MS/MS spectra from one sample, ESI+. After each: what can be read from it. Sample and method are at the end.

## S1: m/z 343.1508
297.145 100 C14H21N2O5+
309.145 76
140.071 68 C7H10NO2+
183.077 66 C8H11N2O3+
229.082 53 C9H13N2O5+
86.097 34 C5H12N+
229.155 34 C11H21N2O3+
326.171 26
239.139 25 C12H19N2O3+
267.134 23 C13H19N2O4+
138.055 21 C7H8NO2+
116.071 16 C5H10NO2+
251.139 15 C13H19N2O3+
166.050 11 C8H8NO3+
184.061 9 C8H10NO4+
168.066 9 C8H10NO3+
84.081 8 C5H10N+
112.076 8 C6H10NO+
166.086 7 C9H12NO2+
124.076 7 C7H10NO+
200.184 7
184.095 6
325.176 6
168.029 5 C7H6NO4+
87.100 5
130.086 5 C6H12NO2+
167.082 5 C8H11N2O2+
279.134 5 C14H19N2O4+
156.066 5 C7H10NO3+
196.061 5 C9H10NO4+
117.075 5
81.034 4 C5H5O+
152.107 4 C9H14NO+
211.072 4 C9H11N2O4+
125.071 4
178.050 4
Best ion formula, uncertain: C15H23N2O7+. Another ion of the same compound would help confirm this. (p = 0.75). Retention time: 3.3 min.

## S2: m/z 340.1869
181.097 100 C9H13N2O2+
209.092 19 C10H13N2O3+
108.045 18 C6H6NO+
120.081 9 C8H10N+
126.055 9 C6H8NO2+
124.040 9 C6H6NO2+
86.097 8 C5H12N+
227.139 6 C11H19N2O3+
227.103 6 C10H15N2O4+
84.082 5 C5H10N+
163.087 4 C9H11N2O+
322.171 4
137.071 4 C7H9N2O+
166.086 4 C9H12NO2+
191.082 4 C10H11N2O2+
130.087 4
169.134 4
116.071 3
126.022 3
215.139 3
183.150 3
165.066 2
211.144 2
132.102 2
262.111 2
197.130 2
322.128 2
254.115 2
114.055 2
162.055 2
153.138 2
84.045 2
187.144 2
233.149 2
110.072 2
98.061 1
Ion C16H26N3O5+, likely [M+H]+ of C16H25N3O5; structure open. Likely class: Carboxylic acids and derivatives. (p = 0.76). Retention time: 3.3 min.

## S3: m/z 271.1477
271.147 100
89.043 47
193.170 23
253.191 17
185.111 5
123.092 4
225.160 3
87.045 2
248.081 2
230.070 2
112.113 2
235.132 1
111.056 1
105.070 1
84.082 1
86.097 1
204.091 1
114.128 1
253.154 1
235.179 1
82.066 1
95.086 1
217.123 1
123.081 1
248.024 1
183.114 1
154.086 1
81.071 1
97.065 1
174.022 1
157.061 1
Unknown. Retention time: 3.3 min.

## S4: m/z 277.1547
136.076 100 C8H10NO+
277.155 43 precursor
86.097 25 C5H12N+
107.050 24 C7H7O+
171.113 18 C8H15N2O2+
249.160 17 C14H21N2O2+
204.139 11 C13H18NO+
232.133 8 C14H18NO2+
114.092 5 C6H12NO+
119.050 4 C8H7O+
121.065 3 C8H9O+
91.055 3 C7H7+
147.044 2 C9H7O2+
148.076 1 C9H10NO+
126.092 1 C7H12NO+
146.060 1
164.071 1 C9H10NO2+
84.081 1 C5H10N+
Putatively Cyclo(Tyr-Leu) (C15H20N2O3, [M+H]+): CC(C)CC1NC(=O)C(Cc2ccc(O)cc2)NC1=O No standard was run, so an isomer is possible. (Carboxylic acids and derivatives). Retention time: 3.4 min.

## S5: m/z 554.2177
474.261 100 C25H36N3O6+
222.113 72 C12H16NO3+
293.186 17 C16H25N2O3+
310.213 16 C16H28N3O3+
221.129 8 C12H17N2O2+
165.055 7 C9H9O3+
457.235 6 C25H33N2O6+
236.129 5 C13H18NO3+
292.202 5 C16H26N3O2+
239.139 5 C12H19N2O3+
123.044 5 C7H7O2+
84.081 4
302.069 3
116.071 3
86.097 3
213.124 3
112.113 2
110.072 2
129.102 1
120.081 1
456.252 1
146.060 1
100.076 1
192.065 1
Ion C25H36N3O9S+, likely [M+H]+ of C25H35N3O9S; structure open. (p = 0.98). Retention time: 3.4 min.

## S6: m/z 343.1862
111.045 100 C6H7O2+
83.050 24 C5H7O+
86.097 23 C5H12N+
116.071 18 C5H10NO2+
343.183 17
113.071 16 C5H9N2O+
148.112 12 C10H14N+
325.176 11 C16H25N2O5+
233.150 8 C10H21N2O4+
192.102 7 C11H14NO2+
200.184 7
117.075 6
95.061 6 C5H7N2+
84.082 5 C5H10N+
256.174 5
184.098 5 C9H14NO3+
200.148 5
163.123 5 C10H15N2+
132.102 5 C6H14NO2+
87.100 4
199.181 4
146.097 4
187.145 4
191.118 3
228.142 3
199.145 3
124.076 3
166.086 3
215.140 3
148.076 3
227.140 2
157.061 2
82.066 2
307.165 2
140.071 2
150.055 2
Ion C16H27N2O6+, likely [M+H]+ of C16H26N2O6; structure open. Likely class: Carboxylic acids and derivatives. (p = 0.91). Retention time: 3.4 min.

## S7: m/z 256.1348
256.134 100 precursor
156.081 65 C11H10N+
101.060 18 C5H9O2+
215.051 13
238.108 8
210.112 4
83.050 4 C5H7O+
214.048 3
192.102 3 C11H14NO2+
164.107 2
238.181 2
174.055 2
254.041 1
124.040 1
212.047 1
182.117 1
86.097 1
Ion C16H18NO2+, likely [M]+ of C16H18NO2; structure open. Likely class: Pyridines and derivatives. (p = 0.91). Retention time: 3.4 min.
Chance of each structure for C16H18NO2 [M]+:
O=C(O)CCCC[n+]1ccc(-c2ccccc2)cc1 (in silico): 0.17
something else: 0.83

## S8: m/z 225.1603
225.160 100 precursor
155.082 14 C7H11N2O2+
207.150 11 C12H19N2O+
161.096 5 C11H13O+
189.091 4
179.106 3 C11H15O2+
207.100 3
134.097 2 C9H12N+
119.086 2 C9H11+
147.081 2 C10H11O+
133.101 1 C10H13+
109.076 1 C6H9N2+
165.091 1 C10H13O2+
91.055 1 C7H7+
137.071 1 C7H9N2O+
105.071 1 C8H9+
161.060 1
179.155 1 C11H19N2+
111.045 1 C6H7O2+
84.081 1 C5H10N+
95.050 1 C6H7O+
143.086 1 C11H11+
131.050 1
193.146 1
165.103 1
Best ion formula, uncertain: C12H21N2O2+. (p = 0.90). Retention time: 3.4 min.

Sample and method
Species: Mus musculus
Acquired on: Q Exactive
Study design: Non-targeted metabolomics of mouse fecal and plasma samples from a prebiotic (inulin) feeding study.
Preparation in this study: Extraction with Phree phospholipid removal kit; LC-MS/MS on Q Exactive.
Sample metadata: treatment: inulin prebiotic; material: feces; extract: Phree phospholipid removal kit
Study: Plasma and Fecal Samples
